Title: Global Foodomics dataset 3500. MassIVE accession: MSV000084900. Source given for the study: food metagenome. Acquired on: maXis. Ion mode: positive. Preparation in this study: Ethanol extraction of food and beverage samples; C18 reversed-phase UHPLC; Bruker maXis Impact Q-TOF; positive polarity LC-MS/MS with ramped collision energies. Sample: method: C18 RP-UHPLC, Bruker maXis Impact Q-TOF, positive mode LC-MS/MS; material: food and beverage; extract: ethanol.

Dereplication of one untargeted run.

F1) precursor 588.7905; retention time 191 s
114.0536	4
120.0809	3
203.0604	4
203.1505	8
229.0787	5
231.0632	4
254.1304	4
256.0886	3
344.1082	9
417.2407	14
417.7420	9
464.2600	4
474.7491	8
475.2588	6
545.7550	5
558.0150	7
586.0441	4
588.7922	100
No annotation.

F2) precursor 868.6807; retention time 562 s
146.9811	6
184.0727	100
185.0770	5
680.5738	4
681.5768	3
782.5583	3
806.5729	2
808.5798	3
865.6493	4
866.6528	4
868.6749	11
Unassigned.

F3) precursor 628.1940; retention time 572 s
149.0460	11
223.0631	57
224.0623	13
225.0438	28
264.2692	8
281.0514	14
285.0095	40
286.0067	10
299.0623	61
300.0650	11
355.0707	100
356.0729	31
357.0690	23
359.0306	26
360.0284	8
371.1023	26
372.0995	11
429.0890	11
No annotation.
